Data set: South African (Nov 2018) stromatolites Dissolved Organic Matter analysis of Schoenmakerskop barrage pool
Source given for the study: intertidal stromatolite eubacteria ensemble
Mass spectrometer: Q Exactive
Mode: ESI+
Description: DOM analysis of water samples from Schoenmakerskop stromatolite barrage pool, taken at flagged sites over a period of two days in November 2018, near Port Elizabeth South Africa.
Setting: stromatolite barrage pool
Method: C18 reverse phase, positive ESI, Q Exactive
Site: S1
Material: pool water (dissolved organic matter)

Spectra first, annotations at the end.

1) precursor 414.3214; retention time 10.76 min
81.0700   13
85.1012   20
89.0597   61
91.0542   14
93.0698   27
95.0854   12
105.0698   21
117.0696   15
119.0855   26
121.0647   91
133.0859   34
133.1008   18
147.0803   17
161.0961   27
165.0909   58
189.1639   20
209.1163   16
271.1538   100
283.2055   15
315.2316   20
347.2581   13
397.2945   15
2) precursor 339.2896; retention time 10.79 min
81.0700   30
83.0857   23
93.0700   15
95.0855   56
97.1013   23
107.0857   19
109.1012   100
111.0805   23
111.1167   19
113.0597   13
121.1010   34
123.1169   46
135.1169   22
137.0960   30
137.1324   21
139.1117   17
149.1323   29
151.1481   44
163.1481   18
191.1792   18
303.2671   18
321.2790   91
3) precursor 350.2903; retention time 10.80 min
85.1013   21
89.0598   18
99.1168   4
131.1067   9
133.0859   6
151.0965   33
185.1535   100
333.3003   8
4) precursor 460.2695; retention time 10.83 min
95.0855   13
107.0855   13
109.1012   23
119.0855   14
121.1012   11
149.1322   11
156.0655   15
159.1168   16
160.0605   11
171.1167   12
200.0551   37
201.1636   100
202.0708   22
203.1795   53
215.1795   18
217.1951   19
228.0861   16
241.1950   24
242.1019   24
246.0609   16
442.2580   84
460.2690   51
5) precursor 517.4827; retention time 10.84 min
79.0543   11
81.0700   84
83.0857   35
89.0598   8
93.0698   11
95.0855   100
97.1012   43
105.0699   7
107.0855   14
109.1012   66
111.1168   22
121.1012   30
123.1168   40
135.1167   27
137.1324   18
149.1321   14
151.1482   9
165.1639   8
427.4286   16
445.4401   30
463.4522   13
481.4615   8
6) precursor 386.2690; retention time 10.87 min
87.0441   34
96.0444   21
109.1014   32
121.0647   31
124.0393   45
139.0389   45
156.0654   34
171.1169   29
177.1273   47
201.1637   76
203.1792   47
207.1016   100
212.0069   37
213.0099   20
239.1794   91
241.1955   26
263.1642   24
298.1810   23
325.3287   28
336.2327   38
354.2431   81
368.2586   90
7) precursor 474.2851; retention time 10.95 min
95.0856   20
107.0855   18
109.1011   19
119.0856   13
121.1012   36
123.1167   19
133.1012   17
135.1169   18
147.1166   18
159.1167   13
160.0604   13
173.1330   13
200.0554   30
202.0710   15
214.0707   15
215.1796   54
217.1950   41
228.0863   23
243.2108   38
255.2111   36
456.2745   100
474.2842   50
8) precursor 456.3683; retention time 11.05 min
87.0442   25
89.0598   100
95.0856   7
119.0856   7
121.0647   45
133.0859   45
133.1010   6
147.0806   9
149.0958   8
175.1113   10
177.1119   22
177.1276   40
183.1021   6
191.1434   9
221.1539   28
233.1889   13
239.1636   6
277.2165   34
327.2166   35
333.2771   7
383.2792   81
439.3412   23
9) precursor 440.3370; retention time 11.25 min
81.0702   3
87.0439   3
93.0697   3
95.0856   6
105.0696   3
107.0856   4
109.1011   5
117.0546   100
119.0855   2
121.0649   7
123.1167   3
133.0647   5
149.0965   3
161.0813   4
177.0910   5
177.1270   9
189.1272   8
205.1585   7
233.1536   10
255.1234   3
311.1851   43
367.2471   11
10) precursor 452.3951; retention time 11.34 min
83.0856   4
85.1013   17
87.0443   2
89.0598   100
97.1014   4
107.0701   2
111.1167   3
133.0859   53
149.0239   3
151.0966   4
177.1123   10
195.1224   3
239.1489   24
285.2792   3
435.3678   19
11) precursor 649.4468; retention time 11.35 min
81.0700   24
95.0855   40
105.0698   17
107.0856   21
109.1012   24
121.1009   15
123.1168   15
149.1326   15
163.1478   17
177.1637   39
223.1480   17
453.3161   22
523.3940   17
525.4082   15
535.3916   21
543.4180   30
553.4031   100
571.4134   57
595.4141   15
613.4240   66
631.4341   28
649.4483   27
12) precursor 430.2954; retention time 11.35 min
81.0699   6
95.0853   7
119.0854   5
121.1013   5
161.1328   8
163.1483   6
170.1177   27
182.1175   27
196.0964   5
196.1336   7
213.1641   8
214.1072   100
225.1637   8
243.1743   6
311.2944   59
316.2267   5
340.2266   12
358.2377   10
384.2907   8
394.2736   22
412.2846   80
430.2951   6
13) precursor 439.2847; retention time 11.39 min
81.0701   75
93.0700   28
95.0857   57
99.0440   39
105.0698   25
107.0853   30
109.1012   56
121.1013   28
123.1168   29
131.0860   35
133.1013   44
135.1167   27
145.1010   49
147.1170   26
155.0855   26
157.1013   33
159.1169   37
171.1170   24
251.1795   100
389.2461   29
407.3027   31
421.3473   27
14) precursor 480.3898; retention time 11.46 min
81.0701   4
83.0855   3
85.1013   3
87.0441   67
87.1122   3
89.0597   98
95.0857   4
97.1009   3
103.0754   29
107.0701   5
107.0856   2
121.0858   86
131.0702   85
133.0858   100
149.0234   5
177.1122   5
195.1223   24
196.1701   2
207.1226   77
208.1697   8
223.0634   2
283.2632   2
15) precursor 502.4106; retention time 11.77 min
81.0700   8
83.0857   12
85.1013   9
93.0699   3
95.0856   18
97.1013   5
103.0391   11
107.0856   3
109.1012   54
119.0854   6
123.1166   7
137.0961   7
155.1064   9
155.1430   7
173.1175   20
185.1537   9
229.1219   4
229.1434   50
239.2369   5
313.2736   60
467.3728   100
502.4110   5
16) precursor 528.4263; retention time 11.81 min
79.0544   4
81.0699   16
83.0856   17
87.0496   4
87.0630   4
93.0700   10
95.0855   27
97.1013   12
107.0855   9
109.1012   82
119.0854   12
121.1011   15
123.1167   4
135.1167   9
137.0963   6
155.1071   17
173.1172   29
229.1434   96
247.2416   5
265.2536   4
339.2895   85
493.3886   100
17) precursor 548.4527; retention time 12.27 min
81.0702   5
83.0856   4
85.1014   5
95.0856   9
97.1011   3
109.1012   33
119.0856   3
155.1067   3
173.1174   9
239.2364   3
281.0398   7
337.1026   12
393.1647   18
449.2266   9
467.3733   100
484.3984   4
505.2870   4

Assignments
1 (414.3214): Ion formula C23H44NO5+; adduct and structure open.
Fragment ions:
  397.2945 = C23H41O5+ loss of NH3
  347.2581 = C22H35O3+ loss of CH9NO2
  315.2316 = C21H31O2+ loss of C2H13NO3
  283.2055 = C20H27O+ loss of C3H17NO4
  271.1538 = C14H23O5+ loss of C9H21N
  209.1163 = C12H17O3+
  189.1639 = C14H21+
  165.0909 = C10H13O2+
  161.0961 = C11H13O+
  147.0803 = C10H11O+
  133.1008 = C10H13+
  121.0647 = C8H9O+
  119.0855 = C9H11+
  117.0696 = C9H9+
  105.0698 = C8H9+
  95.0854 = C7H11+
  93.0698 = C7H9+
  91.0542 = C7H7+
  85.1012 = C6H13+
  81.0700 = C6H9+
2 (339.2896): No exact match. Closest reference: FA 18:2 ([M+H]+ 281.2475), shifted by +58.0419 (+C3H6O). Likely C21H38O3, observed as [M+H]+. The link is tentative.
Fragment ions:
  321.2790 = C21H37O2+ loss of H2O
  163.1481 = C12H19+ loss of C9H20O3
  151.1481 = C11H19+ loss of C10H20O3
  149.1323 = C11H17+ loss of C10H22O3
  139.1117 = C9H15O+
  137.1324 = C10H17+
  137.0960 = C9H13O+
  135.1169 = C10H15+
  123.1169 = C9H15+
  121.1010 = C9H13+
  111.1167 = C8H15+
  111.0805 = C7H11O+
  109.1012 = C8H13+
  107.0857 = C8H11+
  97.1013 = C7H13+
  95.0855 = C7H11+
  93.0700 = C7H9+
  83.0857 = C6H11+
  81.0700 = C6H9+
3 (350.2903): C18H40NO5+; most likely C18H36O5 as [M+NH4]+. No structure assigned.
Fragment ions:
  185.1535 = C11H21O2+ loss of C7H19NO3
  151.0965 = C6H15O4+ loss of C12H25NO
  131.1067 = C7H15O2+
  85.1013 = C6H13+
4 (460.2695): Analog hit: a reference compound | CC=C(C)C1C=CC2CC(C)CC(C)C2C1C(O)=C1C(=O)NC(CC(C)(O)C(=O)O)C1=O | [M+H]+ | delta +14.0157 | +CH2. Likely C26H37NO6, observed as [M+H]+. The scaffold is a hypothesis.
Fragment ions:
  460.2690 = C26H38NO6+ precursor
  442.2580 = C26H36NO5+ loss of H2O
  242.1019 = C11H16NO5+
  241.1950 = C18H25+
  228.0861 = C10H14NO5+
  217.1951 = C16H25+
  215.1795 = C16H23+
  203.1795 = C15H23+
  202.0708 = C8H12NO5+
  201.1636 = C15H21+
  200.0551 = C8H10NO5+
  171.1167 = C13H15+
  160.0605 = C6H10NO4+
  159.1168 = C12H15+
  156.0655 = C7H10NO3+
  149.1322 = C11H17+
  121.1012 = C9H13+
  119.0855 = C9H11+
  109.1012 = C8H13+
  107.0855 = C8H11+
  95.0855 = C7H11+
5 (517.4827): C31H65O5+; most likely C31H64O5 as [M+H]+. No structure assigned. Estimated probability 0.97.
Fragment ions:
  481.4615 = C31H61O3+ loss of 2 H2O
  463.4522 = C31H59O2+ loss of 3 H2O
  445.4401 = C31H57O+ loss of H8O4
  427.4286 = C31H55+ loss of H10O5
  165.1639 = C12H21+
  151.1482 = C11H19+
  149.1321 = C11H17+
  137.1324 = C10H17+
  135.1167 = C10H15+
  123.1168 = C9H15+
  121.1012 = C9H13+
  111.1168 = C8H15+
  109.1012 = C8H13+
  107.0855 = C8H11+
  105.0699 = C8H9+
  97.1012 = C7H13+
  95.0855 = C7H11+
  93.0698 = C7H9+
  83.0857 = C6H11+
  81.0700 = C6H9+
  79.0543 = C6H7+
6 (386.2690): Ion formula C24H36NO3+; adduct and structure open. Estimated probability 0.99.
Fragment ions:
  368.2586 = C24H34NO2+ loss of H2O
  354.2431 = C23H32NO2+ loss of CH4O
  336.2327 = C23H30NO+ loss of CH6O2
  298.1810 = C19H24NO2+ loss of C5H12O
  263.1642 = C16H23O3+ loss of C8H13N
  241.1955 = C18H25+ loss of C6H11NO3
  239.1794 = C18H23+ loss of C6H13NO3
  207.1016 = C12H15O3+ loss of C12H21N
  203.1792 = C15H23+ loss of C9H13NO3
  201.1637 = C15H21+ loss of C9H15NO3
  177.1273 = C12H17O+
  171.1169 = C13H15+
  156.0654 = C7H10NO3+
  139.0389 = C7H7O3+
  124.0393 = C6H6NO2+
  121.0647 = C8H9O+
  109.1014 = C8H13+
  96.0444 = C5H6NO+
  87.0441 = C4H7O2+
Ranked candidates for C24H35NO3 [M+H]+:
  0.17 Ascosalipyrrolidinone B, CC=C(C)C1C(C)=CC2CC(C)CC(C)C2C1C(=O)C1=CC(C)(OC)NC1=O
  0.04 CC=C(C)C1C(C)=CC2(C)CC(C)CCC2C1C(=O)C1=CC(C)(OC)NC1=O (in silico)
  0.79 other
7 (474.2851): Ion formula C27H40NO6+; adduct and structure open.
Fragment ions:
  474.2842 = C27H40NO6+ precursor
  456.2745 = C27H38NO5+ loss of H2O
  255.2111 = C19H27+
  243.2108 = C18H27+
  228.0863 = C10H14NO5+
  217.1950 = C16H25+
  215.1796 = C16H23+
  214.0707 = C9H12NO5+
  202.0710 = C8H12NO5+
  200.0554 = C8H10NO5+
  173.1330 = C13H17+
  160.0604 = C6H10NO4+
  159.1167 = C12H15+
  147.1166 = C11H15+
  135.1169 = C10H15+
  133.1012 = C10H13+
  123.1167 = C9H15+
  121.1012 = C9H13+
  119.0856 = C9H11+
  109.1011 = C8H13+
  107.0855 = C8H11+
  95.0856 = C7H11+
8 (456.3683): C26H50NO5+; most likely C26H46O5 as [M+NH4]+. No structure assigned.
Fragment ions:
  439.3412 = C26H47O5+ loss of NH3
  383.2792 = C22H39O5+ loss of C4H11N
  327.2166 = C18H31O5+ loss of C8H19N
  239.1636 = C14H23O3+
  221.1539 = C14H21O2+
  191.1434 = C13H19O+
  183.1021 = C10H15O3+
  177.1276 = C12H17O+
  175.1113 = C12H15O+
  149.0958 = C10H13O+
  147.0806 = C10H11O+
  133.1010 = C10H13+
  121.0647 = C8H9O+
  119.0856 = C9H11+
  95.0856 = C7H11+
  87.0442 = C4H7O2+
9 (440.3370): C25H46NO5+; most likely C25H42O5 as [M+NH4]+. No structure assigned.
Fragment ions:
  367.2471 = C21H35O5+ loss of C4H11N
  311.1851 = C17H27O5+ loss of C8H19N
  233.1536 = C15H21O2+
  205.1585 = C14H21O+
  189.1272 = C13H17O+
  177.1270 = C12H17O+
  177.0910 = C11H13O2+
  161.0813 = C7H13O4+
  133.0647 = C9H9O+
  121.0649 = C8H9O+
  117.0546 = C5H9O3+
  109.1011 = C8H13+
  95.0856 = C7H11+
10 (452.3951): C24H54NO6+; most likely C24H50O6 as [M+NH4]+. No structure assigned. Estimated probability 0.97.
Fragment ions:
  435.3678 = C24H51O6+ loss of NH3
  239.1489 = C10H23O6+
  151.0966 = C6H15O4+
  85.1013 = C6H13+
  83.0856 = C6H11+
Ranked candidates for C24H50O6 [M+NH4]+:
  0.54 CCCCCCCCCCCCCCOCCOCCOCCOCCOCCO
  0.46 other
11 (649.4468): Ion formula C41H61O6+; adduct and structure open.
Fragment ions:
  649.4483 = C41H61O6+ precursor
  631.4341 = C41H59O5+ loss of H2O
  613.4240 = C41H57O4+ loss of 2 H2O
  595.4141 = C41H55O3+ loss of 3 H2O
  571.4134 = C39H55O3+ loss of C2H6O3
  553.4031 = C39H53O2+ loss of C2H8O4
  543.4180 = C38H55O2+ loss of C3H6O4
  525.4082 = C38H53O+ loss of C3H8O5
  523.3940 = C38H51O+ loss of C3H10O5
  223.1480 = C17H19+
  177.1637 = C13H21+
  163.1478 = C12H19+
  149.1326 = C11H17+
  123.1168 = C9H15+
  121.1009 = C9H13+
  109.1012 = C8H13+
  107.0856 = C8H11+
  105.0698 = C8H9+
  95.0855 = C7H11+
  81.0700 = C6H9+
12 (430.2954): [M+H]+ of C26H39NO4; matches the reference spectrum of Cn1c(O)c(C(=O)C2C3C(C)CC(C)CC3C=CC2C2(C)OC2C)c(O)c1C(C)CC. Stereochemistry is not determined.
Fragment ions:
  430.2951 = C26H40NO4+ precursor
  412.2846 = C26H38NO3+ loss of H2O
  394.2736 = C26H36NO2+ loss of 2 H2O
  384.2907 = C25H38NO2+ loss of CH2O2
  358.2377 = C22H32NO3+ from *C1C=CC2CC(C)CC(C)C2C1C(=O)c1c(O)c(C(C)CC)n(C)c1O
  340.2266 = C22H30NO2+ loss of C4H10O2
  316.2267 = C20H30NO2+ loss of C6H10O2
  243.1743 = C17H23O+ loss of C9H17NO3
  225.1637 = C17H21+
  214.1072 = C10H16NO4+
  213.1641 = C16H21+
  196.1336 = C11H18NO2+
  196.0964 = C10H14NO3+ from *C(=O)c1c(O)c(C(C)CC)n(C)c1O
  182.1175 = C10H16NO2+
  170.1177 = C9H16NO2+ from *c1c(O)c(C(C)CC)n(C)c1O
  163.1483 = C12H19+
  161.1328 = C12H17+
  121.1013 = C9H13+
  119.0854 = C9H11+
  95.0853 = C7H11+
  81.0699 = C6H9+
13 (439.2847): Ion formula C28H39O4+; adduct and structure open. Estimated probability 0.93.
Fragment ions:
  251.1795 = C19H23+ loss of C9H16O4
  171.1170 = C13H15+
  159.1169 = C12H15+
  157.1013 = C12H13+
  155.0855 = C12H11+
  147.1170 = C11H15+
  145.1010 = C11H13+
  135.1167 = C10H15+
  133.1013 = C10H13+
  131.0860 = C10H11+
  123.1168 = C9H15+
  121.1013 = C9H13+
  109.1012 = C8H13+
  107.0853 = C8H11+
  105.0698 = C8H9+
  99.0440 = C5H7O2+
  95.0857 = C7H11+
  93.0700 = C7H9+
  81.0701 = C6H9+
14 (480.3898): C25H54NO7+; most likely C25H50O7 as [M+NH4]+. No structure assigned. Estimated probability 0.95.
Fragment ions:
  208.1697 = C13H22NO+
  207.1226 = C9H19O5+
  195.1223 = C8H19O5+
  131.0702 = C6H11O3+
  121.0858 = C5H13O3+
  107.0701 = C4H11O3+
  103.0754 = C5H11O2+
  87.0441 = C4H7O2+
15 (502.4106): Ion formula C28H56NO6+; adduct and structure open. Estimated probability 1.00.
Fragment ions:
  502.4110 = C28H56NO6+ precursor
  467.3728 = C28H51O5+ loss of H2O + NH3
  313.2736 = C19H37O3+ loss of C9H19NO3
  239.2369 = C16H31O+
  229.1434 = C12H21O4+
  185.1537 = C11H21O2+
  173.1175 = C9H17O3+
  155.1430 = C10H19O+
  155.1064 = C9H15O2+
  137.0961 = C9H13O+
  123.1166 = C9H15+
  119.0854 = C9H11+
  109.1012 = C8H13+
  103.0391 = C4H7O3+
  97.1013 = C7H13+
  95.0856 = C7H11+
  85.1013 = C6H13+
  83.0857 = C6H11+
  81.0700 = C6H9+
16 (528.4263): C30H58NO6+; most likely C30H54O6 as [M+NH4]+. No structure assigned. Estimated probability 1.00.
Fragment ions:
  493.3886 = C30H53O5+ loss of H2O + NH3
  339.2895 = C21H39O3+ loss of C9H19NO3
  247.2416 = C18H31+
  229.1434 = C12H21O4+
  173.1172 = C9H17O3+
  155.1071 = C9H15O2+
  137.0963 = C9H13O+
  135.1167 = C10H15+
  123.1167 = C9H15+
  121.1011 = C9H13+
  119.0854 = C9H11+
  109.1012 = C8H13+
  107.0855 = C8H11+
  97.1013 = C7H13+
  95.0855 = C7H11+
  93.0700 = C7H9+
  83.0856 = C6H11+
  81.0699 = C6H9+
17 (548.4527): C30H62NO7+; most likely C30H58O7 as [M+NH4]+. No structure assigned.
Fragment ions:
  467.3733 = C28H51O5+ loss of C2H11NO2
  173.1174 = C9H17O3+
  109.1012 = C8H13+
  95.0856 = C7H11+
  85.1014 = C6H13+
  81.0702 = C6H9+
